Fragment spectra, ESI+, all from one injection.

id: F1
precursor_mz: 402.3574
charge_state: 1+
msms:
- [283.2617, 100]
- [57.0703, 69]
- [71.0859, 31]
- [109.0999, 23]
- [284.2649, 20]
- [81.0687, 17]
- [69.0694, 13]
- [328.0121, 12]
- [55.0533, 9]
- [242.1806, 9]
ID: Composition C23H48NO4+; not identified further. RT = 159 s.
Chance of each structure for C23H48NO4 [M]+: 0.37 2-hexadecanoyloxyethyl-bis(2-hydroxyethyl)-methylazanium, CCCCCCCCCCCCCCCC(=O)OCC[N+](C)(CCO)CCO | 0.63 not listed
Fragment ions: m/z 55.0533 C4H7+ | m/z 57.0703 C4H9+ | m/z 69.0694 C5H9+ | m/z 71.0859 C5H11+ | m/z 81.0687 C6H9+ | m/z 109.0999 C8H13+ | m/z 283.2617 C18H35O2+

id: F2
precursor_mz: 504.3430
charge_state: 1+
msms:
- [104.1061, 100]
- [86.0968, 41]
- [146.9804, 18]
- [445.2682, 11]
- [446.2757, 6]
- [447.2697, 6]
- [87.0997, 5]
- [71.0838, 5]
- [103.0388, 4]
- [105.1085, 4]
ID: Composition C24H52NNaO6P+; not identified further. Likely class: Glycerophospholipids. RT = 201 s.
Fragment ions: m/z 86.0968 C5H12N+ | m/z 103.0388 C4H7O3+ | m/z 104.1061 C5H14NO+ | m/z 146.9804 C2H5NaO4P+ | m/z 445.2682 C21H43NaO6P+ loss of C3H9N

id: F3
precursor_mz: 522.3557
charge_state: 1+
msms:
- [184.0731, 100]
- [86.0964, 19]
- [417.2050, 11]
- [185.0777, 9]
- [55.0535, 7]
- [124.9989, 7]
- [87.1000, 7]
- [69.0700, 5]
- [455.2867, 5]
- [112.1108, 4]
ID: Composition C26H53NO7P+; not identified further. Likely class: Glycerophospholipids. RT = 166 s.
Fragment ions: m/z 55.0535 C4H7+ | m/z 69.0700 C5H9+ | m/z 86.0964 C5H12N+ | m/z 112.1108 C7H14N+ | m/z 124.9989 C2H6O4P+ | m/z 184.0731 C5H15NO4P+

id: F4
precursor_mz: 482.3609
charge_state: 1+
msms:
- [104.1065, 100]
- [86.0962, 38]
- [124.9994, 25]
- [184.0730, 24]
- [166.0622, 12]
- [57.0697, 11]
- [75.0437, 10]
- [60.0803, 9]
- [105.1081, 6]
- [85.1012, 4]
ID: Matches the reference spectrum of LPC O-16:0: C24H52NO6P, ion [M+H]+. Class: ether lysophosphatidylcholine. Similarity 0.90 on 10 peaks. RT = 207 s.
Fragment ions: m/z 57.0697 C4H9+ | m/z 60.0803 C3H10N+ | m/z 75.0437 C3H7O2+ | m/z 85.1012 C6H13+ | m/z 86.0962 C5H12N+ | m/z 104.1065 C5H14NO+ | m/z 124.9994 C2H6O4P+ | m/z 184.0730 C5H15NO4P+

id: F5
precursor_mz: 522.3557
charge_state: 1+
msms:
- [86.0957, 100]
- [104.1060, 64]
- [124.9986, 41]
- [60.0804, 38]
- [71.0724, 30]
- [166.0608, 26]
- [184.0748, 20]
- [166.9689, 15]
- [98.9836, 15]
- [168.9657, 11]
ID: Tentative: LPC 18:1 (C26H53NO7P, [M]+). Double-bond position and branching are not determined. Belongs to lysophosphatidylcholine. RT = 191 s.
Fragment ions: m/z 60.0804 C3H10N+ | m/z 86.0957 C5H12N+ | m/z 98.9836 H4O4P+ | m/z 104.1060 C5H14NO+ | m/z 124.9986 C2H6O4P+ | m/z 184.0748 C12H10NO+

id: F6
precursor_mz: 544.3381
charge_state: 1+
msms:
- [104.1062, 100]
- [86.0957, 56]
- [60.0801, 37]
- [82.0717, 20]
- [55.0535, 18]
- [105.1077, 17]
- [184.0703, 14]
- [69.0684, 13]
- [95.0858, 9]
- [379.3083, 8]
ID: Lipid LPC 18:1 (C26H52NO7P, [M+Na]+); chains and positions are not fixed. This ion alone may not settle the call. RT = 189 s.
Fragment ions: m/z 55.0535 C4H7+ | m/z 60.0801 C3H10N+ | m/z 86.0957 C5H12N+ | m/z 95.0858 C7H11+ | m/z 104.1062 C5H14NO+

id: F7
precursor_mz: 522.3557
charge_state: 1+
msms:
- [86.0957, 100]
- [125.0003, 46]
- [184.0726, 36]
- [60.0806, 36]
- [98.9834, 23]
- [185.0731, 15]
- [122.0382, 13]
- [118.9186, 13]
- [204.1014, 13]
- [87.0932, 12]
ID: [M+H]+ of LPC 18:1, C26H52NO7P (rule-based lipid annotation). RT = 166 s.
Fragment ions: m/z 60.0806 C3H10N+ | m/z 86.0957 C5H12N+ | m/z 98.9834 H4O4P+ | m/z 125.0003 C2H6O4P+ | m/z 184.0726 C5H15NO4P+ | m/z 204.1014 C12H14NO2+

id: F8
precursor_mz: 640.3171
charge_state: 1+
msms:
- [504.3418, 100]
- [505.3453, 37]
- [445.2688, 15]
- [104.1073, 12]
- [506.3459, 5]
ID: Not annotated. RT = 182 s

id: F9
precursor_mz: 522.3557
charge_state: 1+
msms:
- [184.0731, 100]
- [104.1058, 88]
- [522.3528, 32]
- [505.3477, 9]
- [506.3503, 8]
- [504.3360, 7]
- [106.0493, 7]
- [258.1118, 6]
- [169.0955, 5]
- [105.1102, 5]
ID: Fragments are those of a lysophosphatidylcholine. Mass fits LPC 18:1, C26H52NO7P, as [M+H]+. Double-bond position and branching are not determined. RT = 190 s.
Fragment ions: m/z 104.1058 C5H14NO+ | m/z 106.0493 C3H8NO3+ | m/z 184.0731 C5H15NO4P+ | m/z 522.3528 precursor

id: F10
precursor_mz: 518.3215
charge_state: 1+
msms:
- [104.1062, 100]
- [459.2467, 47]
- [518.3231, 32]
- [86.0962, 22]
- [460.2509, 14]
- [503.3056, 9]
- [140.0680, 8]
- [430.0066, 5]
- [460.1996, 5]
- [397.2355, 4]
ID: [M+Na]+ of C24H50NO7P. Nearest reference: LPC 16:0; the fit is partial. The spectrum gives chain length, not branching or attachment site. Class: lysophosphatidylcholine. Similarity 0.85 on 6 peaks. RT = 155 s.
Fragment ions: m/z 86.0962 C5H12N+ | m/z 104.1062 C5H14NO+ | m/z 459.2467 C21H41NaO7P+ loss of C3H9N | m/z 518.3231 precursor

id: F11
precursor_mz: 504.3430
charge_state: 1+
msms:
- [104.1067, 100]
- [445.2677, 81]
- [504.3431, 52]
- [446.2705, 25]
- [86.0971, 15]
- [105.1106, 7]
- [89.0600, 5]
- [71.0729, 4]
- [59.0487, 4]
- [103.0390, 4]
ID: Composition C24H52NNaO6P+; not identified further. Likely class: Glycerophospholipids. RT = 202 s.
Fragment ions: m/z 59.0487 C3H7O+ | m/z 86.0971 C5H12N+ | m/z 103.0390 C4H7O3+ | m/z 104.1067 C5H14NO+ | m/z 445.2677 C21H43NaO6P+ loss of C3H9N | m/z 504.3431 precursor

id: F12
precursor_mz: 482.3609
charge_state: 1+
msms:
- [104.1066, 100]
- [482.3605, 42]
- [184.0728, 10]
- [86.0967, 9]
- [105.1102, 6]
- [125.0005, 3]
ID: [M+H]+ of LPC O-16:0, C24H52NO6P; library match, given at the level the spectrum supports. The spectrum gives chain length, not branching or attachment site. (ether lysophosphatidylcholine). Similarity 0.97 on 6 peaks. RT = 204 s.
Fragment ions: m/z 86.0967 C5H12N+ | m/z 104.1066 C5H14NO+ | m/z 184.0728 C5H15NO4P+ | m/z 482.3605 precursor

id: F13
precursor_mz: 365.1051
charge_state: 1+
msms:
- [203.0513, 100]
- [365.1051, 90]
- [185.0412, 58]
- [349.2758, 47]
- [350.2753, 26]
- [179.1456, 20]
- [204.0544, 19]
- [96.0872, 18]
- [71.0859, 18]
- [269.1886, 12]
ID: Composition C12H22NaO11+; not identified further. RT = 168 s.
Fragment ions: m/z 71.0859 C5H11+ | m/z 185.0412 C6H10NaO5+ | m/z 203.0513 C6H12NaO6+ | m/z 365.1051 precursor

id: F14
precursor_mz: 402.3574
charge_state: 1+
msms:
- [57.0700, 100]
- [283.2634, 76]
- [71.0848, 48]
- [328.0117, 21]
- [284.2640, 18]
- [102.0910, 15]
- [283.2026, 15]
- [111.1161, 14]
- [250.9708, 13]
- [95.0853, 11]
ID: Composition C23H48NO4+; not identified further. RT = 160 s.
Fragment ions: m/z 57.0700 C4H9+ | m/z 71.0848 C5H11+ | m/z 95.0853 C7H11+ | m/z 102.0910 C5H12NO+ | m/z 111.1161 C8H15+ | m/z 283.2634 C18H35O2+

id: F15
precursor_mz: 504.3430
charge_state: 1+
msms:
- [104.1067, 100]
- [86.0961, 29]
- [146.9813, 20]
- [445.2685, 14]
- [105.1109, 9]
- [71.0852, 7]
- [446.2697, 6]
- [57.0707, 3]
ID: Composition C24H52NNaO6P+; not identified further. Likely class: Glycerophospholipids. RT = 194 s.
Fragment ions: m/z 71.0852 C5H11+ | m/z 86.0961 C5H12N+ | m/z 104.1067 C5H14NO+ | m/z 146.9813 C2H5NaO4P+ | m/z 445.2685 C21H43NaO6P+ loss of C3H9N

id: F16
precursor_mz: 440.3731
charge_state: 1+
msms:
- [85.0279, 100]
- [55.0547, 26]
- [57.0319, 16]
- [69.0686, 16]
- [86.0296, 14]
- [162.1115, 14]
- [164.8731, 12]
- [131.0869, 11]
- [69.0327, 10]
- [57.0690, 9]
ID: Composition C26H50NO4+; not identified further. Likely class: Fatty Acyls. RT = 200 s.
Fragment ions: m/z 55.0547 C4H7+ | m/z 57.0690 C4H9+ | m/z 69.0327 C4H5O+ | m/z 85.0279 C4H5O2+ | m/z 162.1115 C7H16NO3+

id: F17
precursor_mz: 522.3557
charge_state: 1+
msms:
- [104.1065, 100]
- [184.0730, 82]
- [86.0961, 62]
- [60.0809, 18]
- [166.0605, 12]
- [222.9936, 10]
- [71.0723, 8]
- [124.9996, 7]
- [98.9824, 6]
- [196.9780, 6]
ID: LPC 18:1, C26H52NO7P, [M+H]+; lysophosphatidylcholine by its class-specific fragments. Double-bond position and branching are not determined. RT = 190 s.
Fragment ions: m/z 60.0809 C3H10N+ | m/z 86.0961 C5H12N+ | m/z 104.1065 C5H14NO+ | m/z 124.9996 C2H6O4P+ | m/z 184.0730 C5H15NO4P+

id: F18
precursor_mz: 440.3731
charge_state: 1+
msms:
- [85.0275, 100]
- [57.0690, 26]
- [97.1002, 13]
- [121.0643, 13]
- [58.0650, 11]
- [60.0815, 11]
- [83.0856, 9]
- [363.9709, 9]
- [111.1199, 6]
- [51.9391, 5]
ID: Composition C26H50NO4+; not identified further. Likely class: Fatty Acyls. RT = 199 s.
Fragment ions: m/z 57.0690 C4H9+ | m/z 58.0650 C3H8N+ | m/z 60.0815 C3H10N+ | m/z 83.0856 C6H11+ | m/z 85.0275 C4H5O2+ | m/z 97.1002 C7H13+ | m/z 121.0643 C8H9O+

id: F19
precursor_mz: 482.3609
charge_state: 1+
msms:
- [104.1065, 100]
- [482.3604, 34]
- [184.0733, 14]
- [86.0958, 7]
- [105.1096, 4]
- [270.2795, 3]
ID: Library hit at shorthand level: LPC O-16:0 | C24H52NO6P | [M+H]+. The spectrum gives chain length, not branching or attachment site. Compound class: ether lysophosphatidylcholine. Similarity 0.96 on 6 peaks. RT = 205 s.
Fragment ions: m/z 86.0958 C5H12N+ | m/z 104.1065 C5H14NO+ | m/z 184.0733 C5H15NO4P+ | m/z 482.3604 precursor

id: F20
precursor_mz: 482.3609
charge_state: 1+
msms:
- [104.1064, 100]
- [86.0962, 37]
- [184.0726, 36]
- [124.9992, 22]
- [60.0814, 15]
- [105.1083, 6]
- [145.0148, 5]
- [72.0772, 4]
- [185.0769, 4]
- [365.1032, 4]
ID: LPC O-16:0, C24H52NO6P, [M+H]+ (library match). The spectrum gives chain length, not branching or attachment site. Class: ether lysophosphatidylcholine. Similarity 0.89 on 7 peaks. RT = 173 s.
Fragment ions: m/z 60.0814 C3H10N+ | m/z 86.0962 C5H12N+ | m/z 104.1064 C5H14NO+ | m/z 124.9992 C2H6O4P+ | m/z 184.0726 C5H15NO4P+

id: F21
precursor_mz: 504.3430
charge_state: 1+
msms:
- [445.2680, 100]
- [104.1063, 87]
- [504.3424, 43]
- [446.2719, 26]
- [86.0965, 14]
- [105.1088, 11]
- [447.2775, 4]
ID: Composition C24H52NNaO6P+; not identified further. Likely class: Glycerophospholipids. RT = 197 s.
Fragment ions: m/z 86.0965 C5H12N+ | m/z 104.1063 C5H14NO+ | m/z 445.2680 C21H43NaO6P+ loss of C3H9N | m/z 504.3424 precursor

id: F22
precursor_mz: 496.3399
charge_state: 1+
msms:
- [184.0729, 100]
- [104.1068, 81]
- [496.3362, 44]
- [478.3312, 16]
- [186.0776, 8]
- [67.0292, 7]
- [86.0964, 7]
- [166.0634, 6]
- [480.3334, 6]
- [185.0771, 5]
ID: LPC 16:0, C24H50NO7P, [M+H]+; lysophosphatidylcholine by its class-specific fragments. Branching and the place of the chain on the backbone are not determined. RT = 161 s.
Fragment ions: m/z 86.0964 C5H12N+ | m/z 104.1068 C5H14NO+ | m/z 184.0729 C5H15NO4P+ | m/z 496.3362 precursor

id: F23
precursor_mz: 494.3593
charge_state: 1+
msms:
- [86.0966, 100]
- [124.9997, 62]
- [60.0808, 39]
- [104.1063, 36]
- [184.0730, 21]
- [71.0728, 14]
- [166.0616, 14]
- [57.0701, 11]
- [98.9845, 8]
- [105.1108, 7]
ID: Lipid LPC O-17:1 (C25H52NO6P, [M+H]+); chains and positions are not fixed. RT = 156 s.
Fragment ions: m/z 57.0701 C4H9+ | m/z 60.0808 C3H10N+ | m/z 86.0966 C5H12N+ | m/z 98.9845 H4O4P+ | m/z 104.1063 C5H14NO+ | m/z 124.9997 C2H6O4P+ | m/z 166.0616 C5H13NO3P+ | m/z 184.0730 C5H15NO4P+

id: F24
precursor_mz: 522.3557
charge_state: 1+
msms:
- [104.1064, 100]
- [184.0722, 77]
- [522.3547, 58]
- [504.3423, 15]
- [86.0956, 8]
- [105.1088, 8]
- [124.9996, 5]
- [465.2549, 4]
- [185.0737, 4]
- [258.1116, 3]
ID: lysophosphatidylcholine; LPC 18:1; C26H52NO7P; [M+H]+. RT = 186 s.
Fragment ions: m/z 86.0956 C5H12N+ | m/z 104.1064 C5H14NO+ | m/z 124.9996 C2H6O4P+ | m/z 184.0722 C5H15NO4P+ | m/z 504.3423 C26H51NO6P+ loss of H2O | m/z 522.3547 precursor

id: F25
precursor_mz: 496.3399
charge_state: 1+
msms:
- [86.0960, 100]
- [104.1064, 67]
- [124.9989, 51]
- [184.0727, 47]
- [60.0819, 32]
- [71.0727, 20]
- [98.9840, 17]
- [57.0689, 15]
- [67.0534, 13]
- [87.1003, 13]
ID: Fragments are those of a lysophosphatidylcholine. Mass fits LPC 16:0, C24H50NO7P, as [M+H]+. The spectrum gives chain length, not branching or attachment site. RT = 161 s.
Fragment ions: m/z 57.0689 C4H9+ | m/z 67.0534 C5H7+ | m/z 86.0960 C5H12N+ | m/z 98.9840 H4O4P+ | m/z 104.1064 C5H14NO+ | m/z 124.9989 C2H6O4P+ | m/z 184.0727 C5H15NO4P+

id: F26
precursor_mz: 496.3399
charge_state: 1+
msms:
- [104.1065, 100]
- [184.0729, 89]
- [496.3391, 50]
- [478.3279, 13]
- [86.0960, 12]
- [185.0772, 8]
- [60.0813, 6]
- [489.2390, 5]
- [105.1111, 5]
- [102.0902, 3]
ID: lysophosphatidylcholine; LPC 16:0; C24H50NO7P; [M+H]+. The spectrum gives chain length, not branching or attachment site. RT = 157 s.
Fragment ions: m/z 60.0813 C3H10N+ | m/z 86.0960 C5H12N+ | m/z 104.1065 C5H14NO+ | m/z 184.0729 C5H15NO4P+ | m/z 478.3279 C24H49NO6P+ loss of H2O | m/z 496.3391 precursor

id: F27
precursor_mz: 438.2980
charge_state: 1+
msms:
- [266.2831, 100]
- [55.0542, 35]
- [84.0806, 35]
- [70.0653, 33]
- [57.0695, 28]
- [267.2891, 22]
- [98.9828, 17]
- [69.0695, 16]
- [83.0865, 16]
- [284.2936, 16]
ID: C21H45NO6P+; most likely C21H44NO6P as [M+H]+. No structure assigned. Likely class: Glycerophospholipids. RT = 177 s.
Chance of each structure for C21H44NO6P [M+H]+: 0.06 CCCCCCCCCCCCCCC=CNCCOP(=O)(O)OCC(O)CO (in silico) | 0.05 CCCCCCCCCCCCCCC=COCC(CO)OP(=O)(O)OCCN | 0.89 not listed
Fragment ions: m/z 55.0542 C4H7+ | m/z 57.0695 C4H9+ | m/z 69.0695 C5H9+ | m/z 70.0653 C4H8N+ | m/z 84.0806 C5H10N+ | m/z 266.2831 C18H36N+ | m/z 284.2936 C18H38NO+

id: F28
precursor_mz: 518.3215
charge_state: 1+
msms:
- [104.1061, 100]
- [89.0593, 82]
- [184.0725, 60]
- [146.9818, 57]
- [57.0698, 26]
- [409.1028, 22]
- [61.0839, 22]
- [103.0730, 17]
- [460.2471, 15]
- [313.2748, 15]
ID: Lipid LPC 16:0 (C24H50NO7P, [M+Na]+); chains and positions are not fixed. RT = 158 s.
Fragment ions: m/z 57.0698 C4H9+ | m/z 104.1061 C5H14NO+ | m/z 146.9818 C2H5NaO4P+

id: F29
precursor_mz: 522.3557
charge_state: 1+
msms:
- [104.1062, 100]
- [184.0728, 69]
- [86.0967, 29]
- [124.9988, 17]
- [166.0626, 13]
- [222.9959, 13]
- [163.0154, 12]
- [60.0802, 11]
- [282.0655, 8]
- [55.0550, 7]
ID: LPC 18:1, C26H52NO7P, [M+H]+; lysophosphatidylcholine by its class-specific fragments. RT = 188 s.
Fragment ions: m/z 55.0550 C4H7+ | m/z 60.0802 C3H10N+ | m/z 86.0967 C5H12N+ | m/z 104.1062 C5H14NO+ | m/z 124.9988 C2H6O4P+ | m/z 163.0154 C5H8O4P+ | m/z 166.0626 C5H13NO3P+ | m/z 184.0728 C5H15NO4P+

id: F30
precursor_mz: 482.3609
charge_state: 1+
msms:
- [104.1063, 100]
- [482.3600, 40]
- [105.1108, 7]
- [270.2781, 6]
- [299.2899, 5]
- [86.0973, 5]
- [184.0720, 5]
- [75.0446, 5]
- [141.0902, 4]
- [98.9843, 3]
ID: Lipid LPC O-16:0 (C24H52NO6P, [M+H]+), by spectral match. Branching and the place of the chain on the backbone are not determined. Belongs to ether lysophosphatidylcholine. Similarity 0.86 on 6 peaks. RT = 172 s.
Fragment ions: m/z 75.0446 C3H7O2+ | m/z 104.1063 C5H14NO+ | m/z 184.0720 C5H15NO4P+ | m/z 482.3600 precursor

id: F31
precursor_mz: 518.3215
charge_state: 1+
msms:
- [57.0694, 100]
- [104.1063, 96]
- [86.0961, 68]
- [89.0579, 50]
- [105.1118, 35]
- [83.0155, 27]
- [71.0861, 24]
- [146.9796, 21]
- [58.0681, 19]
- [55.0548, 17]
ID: Lipid LPC 16:0 (C24H50NO7P, [M+Na]+); chains and positions are not fixed. RT = 155 s.
Fragment ions: m/z 55.0548 C4H7+ | m/z 57.0694 C4H9+ | m/z 71.0861 C5H11+ | m/z 86.0961 C5H12N+ | m/z 104.1063 C5H14NO+

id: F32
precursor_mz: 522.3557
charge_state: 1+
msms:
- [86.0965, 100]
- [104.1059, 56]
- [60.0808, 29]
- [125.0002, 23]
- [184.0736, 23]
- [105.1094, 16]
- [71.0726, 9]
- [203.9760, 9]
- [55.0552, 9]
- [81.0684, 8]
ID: Composition C26H53NO7P+; not identified further. Likely class: Glycerophospholipids. RT = 192 s.
Fragment ions: m/z 60.0808 C3H10N+ | m/z 86.0965 C5H12N+ | m/z 104.1059 C5H14NO+ | m/z 125.0002 C2H6O4P+ | m/z 184.0736 C5H15NO4P+

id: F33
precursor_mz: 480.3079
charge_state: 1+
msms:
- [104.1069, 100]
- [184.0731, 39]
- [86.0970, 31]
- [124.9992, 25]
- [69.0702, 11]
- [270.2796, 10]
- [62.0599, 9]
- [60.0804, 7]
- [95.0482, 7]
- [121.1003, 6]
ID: LPC 15:1, C23H46NO7P, [M+H]+; lysophosphatidylcholine by its class-specific fragments. RT = 173 s.
Fragment ions: m/z 60.0804 C3H10N+ | m/z 62.0599 C2H8NO+ | m/z 69.0702 C5H9+ | m/z 86.0970 C5H12N+ | m/z 95.0482 C6H7O+ | m/z 104.1069 C5H14NO+ | m/z 121.1003 C9H13+ | m/z 124.9992 C2H6O4P+ | m/z 184.0731 C5H15NO4P+ | m/z 270.2796 C17H36NO+

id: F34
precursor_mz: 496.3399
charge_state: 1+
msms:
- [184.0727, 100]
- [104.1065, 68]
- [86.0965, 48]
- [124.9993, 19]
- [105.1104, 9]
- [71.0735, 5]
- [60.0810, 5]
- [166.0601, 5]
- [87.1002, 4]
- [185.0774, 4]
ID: lysophosphatidylcholine; LPC 16:0; C24H50NO7P; [M+H]+. RT = 153 s.
Fragment ions: m/z 60.0810 C3H10N+ | m/z 86.0965 C5H12N+ | m/z 104.1065 C5H14NO+ | m/z 124.9993 C2H6O4P+ | m/z 184.0727 C5H15NO4P+

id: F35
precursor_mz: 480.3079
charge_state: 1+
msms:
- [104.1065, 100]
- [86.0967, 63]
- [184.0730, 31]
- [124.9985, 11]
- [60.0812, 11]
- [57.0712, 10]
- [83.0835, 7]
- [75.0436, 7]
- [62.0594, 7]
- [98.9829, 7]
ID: lysophosphatidylcholine; LPC 15:1; C23H46NO7P; [M+H]+. RT = 172 s.
Fragment ions: m/z 60.0812 C3H10N+ | m/z 62.0594 C2H8NO+ | m/z 75.0436 C3H7O2+ | m/z 86.0967 C5H12N+ | m/z 98.9829 H4O4P+ | m/z 104.1065 C5H14NO+ | m/z 124.9985 C2H6O4P+ | m/z 184.0730 C5H15NO4P+

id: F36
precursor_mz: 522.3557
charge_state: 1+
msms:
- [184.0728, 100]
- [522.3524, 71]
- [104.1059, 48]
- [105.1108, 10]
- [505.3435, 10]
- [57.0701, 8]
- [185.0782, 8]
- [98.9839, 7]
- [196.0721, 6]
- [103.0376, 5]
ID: [M+H]+ of LPC 18:1, C26H52NO7P (rule-based lipid annotation). The chain is known only by its carbons and double bonds. RT = 192 s.
Fragment ions: m/z 57.0701 C4H9+ | m/z 98.9839 H4O4P+ | m/z 104.1059 C5H14NO+ | m/z 184.0728 C5H15NO4P+ | m/z 196.0721 C6H15NO4P+ | m/z 522.3524 precursor

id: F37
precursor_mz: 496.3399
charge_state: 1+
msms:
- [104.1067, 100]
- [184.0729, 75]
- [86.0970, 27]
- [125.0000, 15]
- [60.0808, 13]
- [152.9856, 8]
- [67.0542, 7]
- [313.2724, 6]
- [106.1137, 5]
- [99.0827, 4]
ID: Level 3: LPC 16:0 | C24H50NO7P | [M+H]+. RT = 161 s.
Fragment ions: m/z 60.0808 C3H10N+ | m/z 67.0542 C5H7+ | m/z 86.0970 C5H12N+ | m/z 104.1067 C5H14NO+ | m/z 125.0000 C2H6O4P+ | m/z 184.0729 C5H15NO4P+ | m/z 313.2724 C19H37O3+

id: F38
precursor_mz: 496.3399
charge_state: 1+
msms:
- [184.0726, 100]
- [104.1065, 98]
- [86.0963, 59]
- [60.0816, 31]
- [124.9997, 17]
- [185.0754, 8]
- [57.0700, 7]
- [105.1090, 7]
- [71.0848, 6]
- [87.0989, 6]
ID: lysophosphatidylcholine; LPC 16:0; C24H50NO7P; [M+H]+. Branching and the place of the chain on the backbone are not determined. RT = 157 s.
Fragment ions: m/z 57.0700 C4H9+ | m/z 71.0848 C5H11+ | m/z 86.0963 C5H12N+ | m/z 104.1065 C5H14NO+ | m/z 124.9997 C2H6O4P+ | m/z 184.0726 C5H15NO4P+

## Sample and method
Sample origin: Tunicata
Mass spectrometer: 6545 Q-TOF LC/MS
Preparation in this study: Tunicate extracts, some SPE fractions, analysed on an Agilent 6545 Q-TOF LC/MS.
Method: Agilent 6545 Q-TOF LC/MS
Material: tunicate
Study: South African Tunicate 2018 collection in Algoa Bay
